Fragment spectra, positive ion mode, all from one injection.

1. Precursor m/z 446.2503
Dominant, over 60%: 205.0823 [C7H13N2O5+]
Major, 25 to 60%: 170.0451 [C7H8NO4+]	187.0717 [C7H11N2O4+]	224.1649 [C13H22NO2+]
Minor, 5 to 25%: 124.0395 [C6H6NO2+]	141.0662 [C6H9N2O2+]	145.0610 [C5H9N2O3+]	159.0767 [C6H11N2O3+]	214.1805 [C12H24NO2+]	242.1757 [C13H24NO3+]	311.1971 [C16H27N2O4+]	339.1922 [C17H27N2O5+]	428.2395 [C20H34N3O7+]
Trace, up to 5%: 123.0806	155.1432 [C10H19O+]	157.0611	169.0611	185.0561	188.0559	203.0665 [C7H11N2O5+]	206.0860	225.1683	309.1812
Assignment: C20H36N3O8+; most likely C20H35N3O8 as [M+H]+. No structure assigned. Confidence 0.99. Eluted at 5.1 min.
Candidates for C20H35N3O8 [M+H]+, with the chance of each: CCCCCCCCCC(=O)NC(CO)C(=O)NC(CC(=O)O)C(=O)NC(C)C(=O)O (in silico) 0.19 | other 0.81

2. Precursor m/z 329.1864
Dominant, over 60%: 159.0919 [C10H11N2+]
Major, 25 to 60%: 157.0763 [C10H9N2+]	185.0712 [C11H9N2O+]
Minor, 5 to 25%: 285.1965 [C18H25N2O+]
Trace, up to 5%: 127.1119	130.0653	132.0809	160.0951	203.0818	286.2000	311.1757 [C19H23N2O2+]
Assignment: C19H25N2O3+; most likely C19H24N2O3 as [M+H]+. No structure assigned. Confidence 0.77. Eluted at 5.8 min.

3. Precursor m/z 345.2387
Dominant, over 60%: 120.0657 [C4H10NO3+]	173.0924 [C7H13N2O3+]
Major, 25 to 60%: 226.1805 [C13H24NO2+]	327.2283 [C17H31N2O4+]
Minor, 5 to 25%: 102.0551 [C4H8NO2+]	130.0501 [C5H8NO3+]	198.1855 [C12H24NO+]	309.2177 [C17H29N2O3+]
Trace, up to 5%: 123.0806	174.0957	227.1841	328.2316
Assignment: C17H33N2O5+; most likely C17H32N2O5 as [M+H]+. No structure assigned. Confidence 1.00. Eluted at 5.5 min.
Candidates for C17H32N2O5 [M+H]+, with the chance of each: CCCCCCCCCC(=O)NC(C)C(=O)NC(C(=O)O)C(C)O (in silico) 0.24 | other 0.76

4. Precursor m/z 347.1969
Dominant, over 60%: 221.0925 [C11H13N2O3+]
Major, 25 to 60%: 157.0764 [C10H9N2+]	175.0869 [C10H11N2O+]	203.0817 [C11H11N2O2+]
Minor, 5 to 25%: 222.0960
Trace, up to 5%: 130.0654	158.0603	158.0797	176.0901	204.0855	329.1870
Assignment: Best ion formula, uncertain: C19H27N2O4+. Confidence 0.65. Eluted at 5.3 min.

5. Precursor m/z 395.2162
Dominant, over 60%: 395.2161 [precursor]
Major, 25 to 60%: 170.0427 [C5H9NNaO4+]
Minor, 5 to 25%: 152.0321 [C5H7NNaO3+]	266.1731 [C13H25NNaO3+]	377.2055 [C18H30N2NaO5+]
Trace, up to 5%: 113.0598	123.0806	171.0461	241.0796	248.1629	267.1763	349.2110 [C17H30N2NaO4+]
Assignment: C18H32N2NaO6+; most likely C18H32N2O6 as [M+Na]+. No structure assigned. Confidence 0.97. Eluted at 5.4 min.
Candidates for C18H32N2O6 [M+Na]+, with the chance of each: CCCCCCCCCC(=O)NC(C)C(=O)NC(CCC(=O)O)C(=O)O (in silico) 0.11 | other 0.89

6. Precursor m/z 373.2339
Dominant, over 60%: 148.0606 [C5H10NO4+]
Major, 25 to 60%: 130.0501 [C5H8NO3+]
Minor, 5 to 25%: 102.0551 [C4H8NO2+]	198.1855 [C12H24NO+]	226.1805 [C13H24NO2+]
Trace, up to 5%: 149.0639	219.0979
Assignment: C18H33N2O6+; most likely C18H32N2O6 as [M+H]+. No structure assigned. Confidence 0.99. Eluted at 5.5 min.
Candidates for C18H32N2O6 [M+H]+, with the chance of each: CCCCCCCCCC(=O)NC(C)C(=O)NC(CCC(=O)O)C(=O)O (in silico) 0.11 | other 0.89

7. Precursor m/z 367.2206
Dominant, over 60%: 142.0477 [C4H9NNaO3+]	367.2211 [precursor]
Minor, 5 to 25%: 266.1732 [C13H25NNaO3+]	305.2206 [C16H30N2NaO2+]	349.2114 [C17H30N2NaO4+]
Trace, up to 5%: 109.0650	113.0597	115.0754	121.0284 [C7H5O2+]	123.0417	123.0806 [C8H11O+]	124.0369 [C4H7NNaO2+]	143.0512	237.1102	267.1767	268.1337	323.1944	350.2146
Assignment: C17H32N2NaO5+; most likely C17H32N2O5 as [M+Na]+. No structure assigned. Class: Carboxylic acids and derivatives. Another ion of the same compound would help confirm this. Confidence 0.93. Eluted at 5.5 min.

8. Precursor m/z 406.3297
Dominant, over 60%: 360.3243 [C22H43NNaO+]	406.3294 [precursor]
Minor, 5 to 25%: 123.0806 [C8H11O+]	169.0862 [C9H13O3+]	361.3279	365.1565	365.1932
Trace, up to 5%: 101.0597	109.0648	109.1012	111.0804 [C7H11O+]	113.0597	115.0754 [C6H11O2+]	123.0417	125.0598	125.0964	137.0959	179.0681	193.0836	235.0950	235.1309	277.1407	349.1622	360.3009	360.3474
Assignment: C23H45NNaO3+; most likely C23H45NO3 as [M+Na]+. No structure assigned. Another ion of the same compound would help confirm this. Confidence 0.90. Eluted at 8.5 min.

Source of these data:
Species: Streptomyces sp.
Instrument: Q Exactive
Preparation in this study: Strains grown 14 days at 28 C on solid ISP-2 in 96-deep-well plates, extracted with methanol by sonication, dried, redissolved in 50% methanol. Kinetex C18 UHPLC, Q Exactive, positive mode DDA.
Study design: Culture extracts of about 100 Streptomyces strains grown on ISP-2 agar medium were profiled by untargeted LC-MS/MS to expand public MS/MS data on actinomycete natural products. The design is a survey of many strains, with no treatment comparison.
This injection: extract: methanol; material: culture extract; medium: ISP-2 agar; time: 14 days; method: C18 reversed phase, positive mode DDA, Q Exactive
Title: 100 actinobacteria strains in ISP-2 media
MassIVE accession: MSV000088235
